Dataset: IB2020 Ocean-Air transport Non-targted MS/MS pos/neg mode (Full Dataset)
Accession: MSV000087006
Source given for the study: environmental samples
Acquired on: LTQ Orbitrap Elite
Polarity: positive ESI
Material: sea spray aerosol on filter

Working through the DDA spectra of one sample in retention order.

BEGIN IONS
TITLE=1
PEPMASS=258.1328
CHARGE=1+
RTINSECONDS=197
198.112 100 C10H16NO3+ (loss of C2H4O2)
180.101 72 C10H14NO2+ (loss of C2H6O3)
184.132 54 C10H18NO2+ (loss of C2H2O3)
166.122 52 C10H16NO+ (loss of C2H4O4)
240.158 37
99.043 32 C5H7O2+ (loss of C7H13NO3)
141.054 31 C7H9O3+ (loss of C5H11NO2)
118.086 9 C5H12NO2+ (loss of C7H8O3)
100.075 6 C5H10NO+ (loss of C7H10O4)
216.123 6 C10H18NO4+ (loss of C2H2O)
142.086 5 C7H12NO2+ (loss of C5H8O3)
58.066 3
240.126 3
95.048 3
97.064 2
END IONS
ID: C12H20NO5+; most likely C12H19NO5 as [M+H]+. No structure assigned. (p = 0.74)

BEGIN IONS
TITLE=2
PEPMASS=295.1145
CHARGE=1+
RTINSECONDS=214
295.114 100 C13H20NaO6+ (precursor)
277.104 8 C13H18NaO5+ (loss of H2O)
237.108 4 C11H18NaO4+ (loss of C2H2O2)
235.095 2
233.115 2
249.110 2
263.087 1 C12H16NaO5+ (loss of CH4O)
277.141 1
207.099 1 C10H16NaO3+ (loss of C3H4O3)
231.100 1
251.124 1 C12H20NaO4+ (loss of CO2)
193.084 1 C9H14NaO3+ (loss of C4H6O3)
205.121 1
179.068 1 C8H12NaO3+ (loss of C5H8O3)
137.058 1 C8H9O2+ (loss of C5H11NaO4)
253.018 1
259.094 1
151.074 1 C9H11O2+ (loss of C4H9NaO4)
249.075 1
221.079 1
269.043 1
165.053 1 C7H10NaO3+ (loss of C6H10O3)
235.059 1
277.016 1
221.040 1
237.071 1
259.133 1
231.137 1
END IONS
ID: C13H20NaO6+; most likely C13H20O6 as [M+Na]+. No structure assigned. (p = 0.94)

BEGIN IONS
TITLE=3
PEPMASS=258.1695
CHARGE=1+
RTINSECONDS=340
212.164 100 C12H22NO2+ (loss of CH2O2)
258.169 93 C13H24NO4+ (precursor)
194.154 20 C12H20NO+ (loss of CH2O2 + H2O)
154.123 10 C9H16NO+ (loss of C4H8O3)
86.060 9 C4H8NO+ (loss of C9H16O3)
87.044 6 C4H7O2+ (loss of C9H17NO2)
240.159 5 C13H22NO3+ (loss of H2O)
230.174 4
109.101 3
220.030 3
END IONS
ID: Ion formula C13H24NO4+; adduct and structure open. (p = 1.00)

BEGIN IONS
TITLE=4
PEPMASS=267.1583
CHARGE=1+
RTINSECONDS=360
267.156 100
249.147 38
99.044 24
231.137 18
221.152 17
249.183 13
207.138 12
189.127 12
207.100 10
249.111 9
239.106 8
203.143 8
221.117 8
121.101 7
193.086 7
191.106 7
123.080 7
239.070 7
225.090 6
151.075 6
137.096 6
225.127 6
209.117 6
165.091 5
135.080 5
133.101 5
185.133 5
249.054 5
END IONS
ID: Not annotated.

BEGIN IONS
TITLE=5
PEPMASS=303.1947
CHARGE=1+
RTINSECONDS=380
303.196 100 C19H27O3+ (precursor)
227.142 26 C16H19O+ (loss of C3H8O2)
285.184 17 C19H25O2+ (loss of H2O)
171.080 13 C12H11O+ (loss of C7H16O2)
177.054 10 C10H9O3+ (loss of C9H18)
229.122 7 C15H17O2+ (loss of C4H10O)
267.174 6 C19H23O+ (loss of 2 H2O)
153.018 3
285.150 3
137.059 2 C8H9O2+ (loss of C11H18O)
151.075 2 C9H11O2+ (loss of C10H16O)
257.153 2 C17H21O2+ (loss of C2H6O)
179.033 2
271.153 2
243.100 1
285.107 1
257.117 1
243.135 1
245.153 1 C16H21O2+ (loss of C3H6O)
175.075 1 C11H11O2+ (loss of C8H16O)
285.078 1
171.029 1
243.066 1
179.070 1
245.118 1
189.127 1
203.107 1
215.071 1
END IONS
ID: Ion formula C19H27O3+; adduct and structure open. (p = 1.00)

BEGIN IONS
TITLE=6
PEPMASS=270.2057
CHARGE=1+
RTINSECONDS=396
170.117 100 C9H16NO2+ (loss of C6H12O)
252.195 53 C15H26NO2+ (loss of H2O)
152.106 23 C9H14NO+ (loss of C6H14O2)
100.111 8 C6H14N+ (loss of C9H14O3)
224.200 3
156.174 2
153.090 2
END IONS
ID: C15H28NO3+; most likely C15H27NO3 as [M+H]+. No structure assigned. (p = 0.97)

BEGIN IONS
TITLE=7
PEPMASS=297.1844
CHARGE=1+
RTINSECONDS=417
297.184 100 C20H25O2+ (precursor)
251.179 17 C19H23+ (loss of CH2O2)
145.101 17 C11H13+ (loss of C9H12O2)
282.161 11 C19H22O2+•
195.116 4 C15H15+ (loss of C5H10O2)
236.155 4 C18H20+•
95.085 3 C7H11+
237.109 3
209.132 2 C16H17+ (loss of C4H8O2)
157.101 2 C12H13+ (loss of C8H12O2)
211.148 2 C16H19+ (loss of C4H6O2)
131.085 1 C10H11+ (loss of C10H14O2)
119.085 1 C9H11+ (loss of C11H14O2)
93.070 1 C7H9+
169.101 1 C13H13+ (loss of C7H12O2)
183.116 1 C14H15+ (loss of C6H10O2)
223.148 1
279.101 1
153.091 1 C9H13O2+ (loss of C11H12)
133.101 1 C10H13+ (loss of C10H12O2)
107.085 1 C8H11+ (loss of C12H14O2)
159.117 1 C12H15+ (loss of C8H10O2)
237.146 1
171.116 1 C13H15+ (loss of C7H10O2)
251.106 1
139.075 1
121.101 1
125.096 1
END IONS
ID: Ion formula C20H25O2+; adduct and structure open. (p = 1.00)

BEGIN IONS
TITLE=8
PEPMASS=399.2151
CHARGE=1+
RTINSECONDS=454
185.095 100 C13H13O+
281.189 18 C20H25O+ (loss of C4H6O4)
109.101 16 C8H13+
189.111 15 C9H17O4+
125.096 13 C8H13O+
173.117 8 C9H17O3+
199.111 6 C14H15O+
97.101 6 C7H13+
171.100 4 C9H15O3+
239.178 4 C18H23+ (loss of C6H8O5)
227.127 4
155.106 4
67.054 3
211.111 3
171.080 2
197.095 2
83.085 2
END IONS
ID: Ion formula C24H31O5+; adduct and structure open. (p = 0.97)

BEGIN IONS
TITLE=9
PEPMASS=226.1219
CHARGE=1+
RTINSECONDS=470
91.054 100 C7H7+ (loss of C8H9NO)
226.120 62 C15H16NO+ (precursor)
181.101 21 C14H13+ (loss of CH3NO)
148.075 17 C9H10NO+ (loss of C6H6)
211.057 2
END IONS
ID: C15H16NO+; most likely C15H15NO as [M+H]+. No structure assigned. (p = 0.99).
Chance of each structure for C15H15NO [M+H]+: N,N-dibenzylformamide, O=CN(Cc1ccccc1)Cc1ccccc1: 0.35; N-Benzyl-2-phenylacetamide, O=C(Cc1ccccc1)NCc1ccccc1: 0.12; not listed: 0.53

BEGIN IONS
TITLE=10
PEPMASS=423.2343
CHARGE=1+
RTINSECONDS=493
423.234 100 C21H36NaO7+ (precursor)
251.124 16 C12H20NaO4+ (loss of C9H16O3)
195.098 11 C9H16NaO3+
229.142 4 C12H21O4+ (loss of C9H15NaO3)
307.150 3 C15H24NaO5+ (loss of C6H12O2)
363.212 2
279.119 2 C13H20NaO5+ (loss of C8H16O2)
173.116 2 C9H17O3+
109.100 1 C8H13+
293.134 1 C14H22NaO5+ (loss of C7H14O2)
363.174 1
307.188 1 C16H28NaO4+ (loss of C5H8O3)
321.166 1 C16H26NaO5+ (loss of C5H10O2)
237.109 1 C11H18NaO4+ (loss of C10H18O3)
223.093 1 C10H16NaO4+
95.085 1 C7H11+
107.085 1 C8H11+
391.207 1 C20H32NaO6+ (loss of CH4O)
179.104 1 C9H16NaO2+
137.131 1 C10H17+
85.064 1 C5H9O+
167.068 1
177.089 1 C9H14NaO2+
165.089 1 C8H14NaO2+
199.148 1 C15H19+
253.103 1 C11H18NaO5+ (loss of C10H18O2)
405.268 1
171.115 1 C13H15+
END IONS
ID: C21H36NaO7+; most likely C21H36O7 as [M+Na]+. No structure assigned. (p = 0.93)

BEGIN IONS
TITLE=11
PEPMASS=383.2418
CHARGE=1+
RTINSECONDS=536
109.101 100 C8H13+
173.117 47 C9H17O3+
383.245 46 C21H35O6+ (precursor)
155.106 22 C9H15O2+
67.054 17 C5H7+
119.085 9 C9H11+
137.096 8 C9H13O+
95.085 6 C7H11+
111.080 5 C7H11O+
83.085 4
81.069 4
93.070 3
91.054 2
END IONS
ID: Tentative composition C21H35O6+. Another ion of the same compound would help confirm this. (p = 0.78)

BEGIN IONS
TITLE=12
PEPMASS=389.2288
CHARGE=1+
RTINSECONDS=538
389.229 100 C21H34NaO5+ (precursor)
351.215 9 C20H31O5+ (loss of CH3Na)
371.255 5
133.101 3 C10H13+
345.240 2
371.218 2 C21H32NaO4+ (loss of H2O)
109.101 2 C8H13+
95.085 2 C7H11+
371.300 2
383.995 2
145.100 2 C11H13+
329.209 2 C21H29O3+ (loss of H5NaO2)
159.116 2 C12H15+
81.070 2 C6H9+
357.200 2
285.098 2
161.132 1 C12H17+
287.163 1 C18H23O3+ (loss of C3H11NaO2)
273.146 1
175.110 1 C12H15O+
137.097 1
353.211 1
135.116 1 C10H15+
123.117 1 C9H15+
175.147 1 C13H19+
255.234 1
149.096 1 C10H13O+
219.138 1 C14H19O2+ (loss of C7H15NaO3)
END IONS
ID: C21H34NaO5+; most likely C21H34O5 as [M+Na]+. No structure assigned. (p = 0.92)
